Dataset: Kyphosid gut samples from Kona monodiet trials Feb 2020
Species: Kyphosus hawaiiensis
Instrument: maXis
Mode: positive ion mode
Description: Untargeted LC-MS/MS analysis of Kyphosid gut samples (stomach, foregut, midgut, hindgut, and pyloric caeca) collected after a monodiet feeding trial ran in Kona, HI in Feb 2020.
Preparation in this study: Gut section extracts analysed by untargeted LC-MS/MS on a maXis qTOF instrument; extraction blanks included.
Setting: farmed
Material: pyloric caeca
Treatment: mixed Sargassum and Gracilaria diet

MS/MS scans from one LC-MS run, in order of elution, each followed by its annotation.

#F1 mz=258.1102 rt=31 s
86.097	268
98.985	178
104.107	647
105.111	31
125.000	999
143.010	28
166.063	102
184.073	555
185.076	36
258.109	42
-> Glycero-3-phosphocholine, C8H20NO6P, [M+H]+, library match (level 2). SMILES C[N+](C)(C)CCOP(=O)([O-])OCC(O)CO A positional isomer or stereoisomer could give the same spectrum. Compound class: Lipids and lipid-like molecules / Glycerophospholipids.
Fragment ions: 86.097 C5H12N+; 98.985 H4O4P+; 104.107 C5H14NO+ choline; 125.000 C2H6O4P+; 166.063 C5H13NO3P+; 184.073 C5H15NO4P+ phosphocholine head group; 258.109 precursor

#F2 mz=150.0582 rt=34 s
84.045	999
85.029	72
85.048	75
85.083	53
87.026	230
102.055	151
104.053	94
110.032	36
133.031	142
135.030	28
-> The ion is C5H12NO2S+.
Fragment ions: 84.045 C4H6NO+; 85.029 C4H5O2+; 87.026 C4H7S+; 102.055 C4H8NO2+; 104.053 C4H10NS+; 133.031 C5H9O2S+

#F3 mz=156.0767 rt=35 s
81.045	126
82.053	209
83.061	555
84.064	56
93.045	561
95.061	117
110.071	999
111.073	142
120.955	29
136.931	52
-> Neutral formula C6H9N3O2 ([M+H]+); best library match histidine, SMILES NC(Cc1cnc[nH]1)C(=O)O. (Carboxylic acids and derivatives).
Fragment ions: 81.045 C4H5N2+; 83.061 C4H7N2+; 93.045 C5H5N2+; 95.061 C5H7N2+; 110.071 C5H8N3+ histidine immonium

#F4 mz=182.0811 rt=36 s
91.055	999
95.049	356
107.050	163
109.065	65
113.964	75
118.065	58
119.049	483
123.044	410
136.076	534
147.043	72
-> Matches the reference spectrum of Tyrosine. Formula C9H11NO3, ion [M+H]+, structure c1cc(O)ccc1CC(N)C(=O)O. A positional isomer or stereoisomer could give the same spectrum. (Organic acids and derivatives > Carboxylic acids and derivatives).
Fragment ions: 91.055 C7H7+ benzyl/tropylium; 95.049 C6H7O+; 107.050 C7H7O+ hydroxybenzyl; 109.065 C7H9O+; 118.065 C8H8N+; 119.049 C8H7O+; 123.044 C7H7O2+; 136.076 C8H10NO+ tyrosine immonium

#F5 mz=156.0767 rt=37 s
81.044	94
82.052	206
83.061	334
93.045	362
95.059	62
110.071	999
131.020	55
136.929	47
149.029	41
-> Neutral formula C6H9N3O2 ([M+H]+); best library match histidine, SMILES NC(Cc1cnc[nH]1)C(=O)O. Belongs to Organic acids and derivatives / Carboxylic acids and derivatives.
Fragment ions: 81.044 C4H5N2+; 83.061 C4H7N2+; 93.045 C5H5N2+; 110.071 C5H8N3+ histidine immonium

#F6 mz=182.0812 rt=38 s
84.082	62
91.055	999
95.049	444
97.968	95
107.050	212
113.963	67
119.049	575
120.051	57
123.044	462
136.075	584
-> Tyrosine, C9H11NO3, [M+H]+, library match (level 2). SMILES c1cc(CC(N)C(=O)O)ccc1O A positional isomer or stereoisomer could give the same spectrum. Belongs to Organic acids and derivatives > Carboxylic acids and derivatives.
Fragment ions: 91.055 C7H7+ benzyl/tropylium; 95.049 C6H7O+; 107.050 C7H7O+ hydroxybenzyl; 119.049 C8H7O+; 123.044 C7H7O2+; 136.075 C8H10NO+ tyrosine immonium

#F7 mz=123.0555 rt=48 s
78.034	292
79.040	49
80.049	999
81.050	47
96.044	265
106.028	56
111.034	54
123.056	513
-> C6H6N2O, seen as [M+H]+; assigned to Nicotinamide, NC(=O)c1cccnc1. Class: Pyridines and derivatives.
Fragment ions: 78.034 C5H4N+; 80.049 C5H6N+; 96.044 C5H6NO+; 123.056 precursor
Candidates for C6H6N2O [M+H]+, with the chance of each: Nicotinamide, NC(=O)c1cccnc1 (0.91); something else (0.09)

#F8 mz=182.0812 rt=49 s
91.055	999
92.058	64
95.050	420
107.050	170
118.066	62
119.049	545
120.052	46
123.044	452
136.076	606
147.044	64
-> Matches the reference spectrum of Tyrosine. Formula C9H11NO3, ion [M+H]+, structure c1cc(O)ccc1CC(N)C(=O)O. Belongs to Organic acids and derivatives > Carboxylic acids and derivatives.
Fragment ions: 91.055 C7H7+ benzyl/tropylium; 95.050 C6H7O+; 107.050 C7H7O+ hydroxybenzyl; 118.066 C8H8N+; 119.049 C8H7O+; 123.044 C7H7O2+; 136.076 C8H10NO+ tyrosine immonium; 147.044 C9H7O2+

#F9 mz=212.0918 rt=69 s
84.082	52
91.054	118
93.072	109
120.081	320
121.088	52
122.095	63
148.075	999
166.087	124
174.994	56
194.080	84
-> Likely formula C10H13NO4 ([M+H]+, ion C10H14NO4+).
Fragment ions: 84.082 C5H10N+; 91.054 C7H7+; 120.081 C8H10N+; 148.075 C9H10NO+; 166.087 C9H12NO2+

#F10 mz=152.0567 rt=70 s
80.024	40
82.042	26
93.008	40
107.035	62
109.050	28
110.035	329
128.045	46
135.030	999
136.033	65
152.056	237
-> guanine, C5H5N5O, [M+H]+, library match (level 2). SMILES Nc1nc(=O)c2[nH]cnc2[nH]1 Could also be Isoguanine (Nc1nc(=O)[nH]c2nc[nH]c12). (Organoheterocyclic compounds > Imidazopyrimidines).
Fragment ions: 110.035 C4H4N3O+; 135.030 C5H3N4O+; 152.056 precursor

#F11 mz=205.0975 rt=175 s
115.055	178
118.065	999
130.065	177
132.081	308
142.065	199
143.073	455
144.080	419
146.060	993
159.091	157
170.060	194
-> [M+H]+, C11H12N2O2, c12ccccc1[nH]cc2CC(N)C(=O)O, Tryptophan [level 2]. (Indoles and derivatives).
Fragment ions: 115.055 C9H7+; 118.065 C8H8N+; 130.065 C9H8N+ indolylmethyl (quinolinium); 132.081 C9H10N+; 142.065 C10H8N+; 143.073 C10H9N+•; 144.080 C10H10N+; 146.060 C9H8NO+; 159.091 C10H11N2+ tryptophan immonium; 170.060 C11H8NO+

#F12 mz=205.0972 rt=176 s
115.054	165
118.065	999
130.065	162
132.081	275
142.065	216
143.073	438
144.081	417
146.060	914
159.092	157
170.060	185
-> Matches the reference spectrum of Tryptophan. Formula C11H12N2O2, ion [M+H]+, structure NC(Cc1c[nH]c2ccccc12)C(=O)O. Isomers are not excluded. Belongs to Organoheterocyclic compounds > Indoles and derivatives.
Fragment ions: 115.054 C9H7+; 118.065 C8H8N+; 130.065 C9H8N+ indolylmethyl (quinolinium); 132.081 C9H10N+; 142.065 C10H8N+; 143.073 C10H9N+•; 144.081 C10H10N+; 146.060 C9H8NO+; 159.092 C10H11N2+ tryptophan immonium; 170.060 C11H8NO+

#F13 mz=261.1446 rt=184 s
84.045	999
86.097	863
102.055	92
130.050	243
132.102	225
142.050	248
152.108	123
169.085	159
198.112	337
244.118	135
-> gamma-Glutamylleucine, CC(C)CC(NC(=O)CCC(N)C(=O)O)C(=O)O or a close isomer (C11H20N2O5, [M+H]+). Class: Carboxylic acids and derivatives.
Fragment ions: 84.045 C4H6NO+; 86.097 C5H12N+; 102.055 C4H8NO2+; 130.050 C5H8NO3+; 132.102 C6H14NO2+; 142.050 C6H8NO3+; 152.108 C9H14NO+; 198.112 C10H16NO3+; 244.118 C11H18NO5+
Candidates for C11H20N2O5 [M+H]+, with the chance of each: gamma-Glutamylleucine, CC(C)CC(NC(=O)CCC(N)C(=O)O)C(=O)O (0.48); gamma-Glu-Ile, CCC(C)C(NC(=O)CCC(N)C(=O)O)C(=O)O (0.05); CC(C)CC(NC(CCC(N)=O)C(=O)O)C(=O)O (0.04); Glu-Leu, CC(C)CC(NC(=O)C(N)CCC(=O)O)C(=O)O (0.03); something else (0.40)

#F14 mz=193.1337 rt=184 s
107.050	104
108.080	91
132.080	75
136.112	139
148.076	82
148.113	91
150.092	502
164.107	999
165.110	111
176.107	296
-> Likely formula C11H16N2O ([M+H]+, ion C11H17N2O+).
Fragment ions: 107.050 C7H7O+; 108.080 C7H10N+; 136.112 C9H14N+; 148.076 C9H10NO+; 148.113 C10H14N+; 150.092 C9H12NO+; 164.107 C10H14NO+; 176.107 C11H14NO+

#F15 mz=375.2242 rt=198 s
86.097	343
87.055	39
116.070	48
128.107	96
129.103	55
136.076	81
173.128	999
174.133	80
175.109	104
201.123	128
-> Likely formula C16H30N4O6 ([M+H]+, ion C16H31N4O6+).
Fragment ions: 86.097 C5H12N+; 116.070 C5H10NO2+; 128.107 C7H14NO+; 129.103 C6H13N2O+; 136.076 C8H10NO+; 173.128 C8H17N2O2+

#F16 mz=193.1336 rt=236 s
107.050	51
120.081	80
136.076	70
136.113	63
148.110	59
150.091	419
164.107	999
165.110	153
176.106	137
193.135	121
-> Likely formula C11H16N2O ([M+H]+, ion C11H17N2O+).
Fragment ions: 107.050 C7H7O+; 120.081 C8H10N+; 136.076 C8H10NO+; 136.113 C9H14N+; 150.091 C9H12NO+; 164.107 C10H14NO+; 176.106 C11H14NO+; 193.135 precursor

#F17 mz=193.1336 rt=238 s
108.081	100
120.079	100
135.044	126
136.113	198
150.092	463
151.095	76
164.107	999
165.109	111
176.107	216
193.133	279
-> Likely formula C11H16N2O ([M+H]+, ion C11H17N2O+).
Fragment ions: 108.081 C7H10N+; 136.113 C9H14N+; 150.092 C9H12NO+; 164.107 C10H14NO+; 176.107 C11H14NO+; 193.133 precursor

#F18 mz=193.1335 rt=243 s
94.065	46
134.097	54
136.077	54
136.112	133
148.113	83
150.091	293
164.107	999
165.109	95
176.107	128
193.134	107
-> Likely formula C11H16N2O ([M+H]+, ion C11H17N2O+).
Fragment ions: 94.065 C6H8N+; 134.097 C9H12N+; 136.077 C8H10NO+; 136.112 C9H14N+; 148.113 C10H14N+; 150.091 C9H12NO+; 164.107 C10H14NO+; 176.107 C11H14NO+; 193.134 precursor

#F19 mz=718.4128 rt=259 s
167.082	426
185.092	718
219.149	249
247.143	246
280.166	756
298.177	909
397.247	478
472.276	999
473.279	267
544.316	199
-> Likely formula C35H55N7O9 ([M+H]+, ion C35H56N7O9+). Class: Polypeptides.
Fragment ions: 167.082 C8H11N2O2+; 185.092 C8H13N2O3+; 219.149 C13H19N2O+; 280.166 C14H22N3O3+; 298.177 C14H24N3O4+; 472.276 C21H38N5O7+; 544.316 C30H44N2O7+•
Candidates for C35H55N7O9 [M+H]+, with the chance of each: CC(C)CC(NC(=O)C(CO)NC(=O)C1CCCN1C(=O)C(Cc1ccccc1)NC(=O)C(N)C(C)C)C(=O)NC(C(=O)NCC(=O)O)C(C)C (in silico) (0.14); something else (0.86)

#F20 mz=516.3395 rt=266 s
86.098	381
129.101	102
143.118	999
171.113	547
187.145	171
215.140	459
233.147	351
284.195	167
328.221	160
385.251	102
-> Likely formula C24H45N5O7 ([M+H]+, ion C24H46N5O7+). Class: Carboxylic acids and derivatives.
Fragment ions: 143.118 C7H15N2O+; 171.113 C8H15N2O2+; 187.145 C9H19N2O2+; 215.140 C10H19N2O3+

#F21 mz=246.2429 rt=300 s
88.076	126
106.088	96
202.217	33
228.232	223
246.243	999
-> The ion is C14H32NO2+.
Fragment ions: 88.076 C4H10NO+; 202.217 C12H28NO+; 228.232 C14H30NO+; 246.243 precursor
Candidates, with the chance of each: 2-[decyl(2-hydroxyethyl)amino]ethanol, CCCCCCCCCCN(CCO)CCO as [M+H]+ (0.16); Myristic acid, CCCCCCCCCCCCCC(=O)O as [M+NH4]+ (0.06); something else (0.78)

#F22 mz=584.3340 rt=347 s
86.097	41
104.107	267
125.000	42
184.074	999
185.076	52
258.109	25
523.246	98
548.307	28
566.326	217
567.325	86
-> Likely formula C30H50NO8P ([M+H]+, ion C30H51NO8P+). Class: Glycerophospholipids.
Fragment ions: 86.097 C5H12N+; 104.107 C5H14NO+; 125.000 C2H6O4P+; 184.074 C5H15NO4P+; 566.326 C30H49NO7P+

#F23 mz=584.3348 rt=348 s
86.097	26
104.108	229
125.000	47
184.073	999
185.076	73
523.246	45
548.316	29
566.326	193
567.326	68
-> Likely formula C30H50NO8P ([M+H]+, ion C30H51NO8P+). Class: Glycerophospholipids.
Fragment ions: 104.108 C5H14NO+; 125.000 C2H6O4P+; 184.073 C5H15NO4P+; 566.326 C30H49NO7P+

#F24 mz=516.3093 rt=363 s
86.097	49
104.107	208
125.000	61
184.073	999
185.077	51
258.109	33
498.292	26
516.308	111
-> LPC 18:4, C26H46NO7P, [M+H]+; lysophosphatidylcholine by its class-specific fragments. The chain is known only by its carbons and double bonds.
Fragment ions: 86.097 C5H12N+; 104.107 C5H14NO+; 125.000 C2H6O4P+; 184.073 C5H15NO4P+; 516.308 precursor

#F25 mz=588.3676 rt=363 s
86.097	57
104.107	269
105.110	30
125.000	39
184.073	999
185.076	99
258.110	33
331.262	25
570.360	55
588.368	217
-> Lipid PC 22:3 (C30H54NO8P, [M+H]+); chains and positions are not fixed.
Fragment ions: 86.097 C5H12N+; 104.107 C5H14NO+; 184.073 C5H15NO4P+; 588.368 precursor

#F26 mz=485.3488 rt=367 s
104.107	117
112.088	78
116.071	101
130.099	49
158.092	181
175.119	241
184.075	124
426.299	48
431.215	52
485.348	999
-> C28H44N4O3, [M+H]+: FA 22:6 amide of arginine or an isomer (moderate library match). Double-bond position and branching are not determined. Class: N-acyl amide.
Fragment ions: 112.088 C5H10N3+; 116.071 C5H10NO2+; 158.092 C6H12N3O2+; 175.119 C6H15N4O2+; 426.299 C25H38N4O2+•; 485.348 precursor

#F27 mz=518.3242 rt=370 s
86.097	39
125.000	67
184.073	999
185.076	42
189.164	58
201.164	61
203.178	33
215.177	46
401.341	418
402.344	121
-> Level 3: LPC 18:3 | C26H48NO7P | [M+H]+. Double-bond position and branching are not determined.
Fragment ions: 125.000 C2H6O4P+; 184.073 C5H15NO4P+; 189.164 C14H21+; 201.164 C15H21+

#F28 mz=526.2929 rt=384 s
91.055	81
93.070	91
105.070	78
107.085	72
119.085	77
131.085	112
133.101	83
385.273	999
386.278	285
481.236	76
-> LPE 22:6, C27H44NO7P, [M+H]+; lysophosphatidylethanolamine by its class-specific fragments.
Fragment ions: 91.055 C7H7+; 93.070 C7H9+; 105.070 C8H9+; 107.085 C8H11+; 119.085 C9H11+; 131.085 C10H11+; 133.101 C10H13+; 385.273 C25H37O3+; 481.236 C25H38O7P+

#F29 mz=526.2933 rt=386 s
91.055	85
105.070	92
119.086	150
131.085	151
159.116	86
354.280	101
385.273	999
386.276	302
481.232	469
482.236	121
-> LPE 22:6, C27H44NO7P, [M+H]+; lysophosphatidylethanolamine by its class-specific fragments. The chain is known only by its carbons and double bonds.
Fragment ions: 105.070 C8H9+; 119.086 C9H11+; 131.085 C10H11+; 159.116 C12H15+; 354.280 C24H36NO+

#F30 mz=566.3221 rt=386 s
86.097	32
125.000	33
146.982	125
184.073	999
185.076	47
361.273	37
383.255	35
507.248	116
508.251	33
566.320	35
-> The ion is C28H50NNaO7P+. Class: Glycerophospholipids.
Fragment ions: 146.982 C2H5NaO4P+; 507.248 C25H41NaO7P+; 566.320 precursor
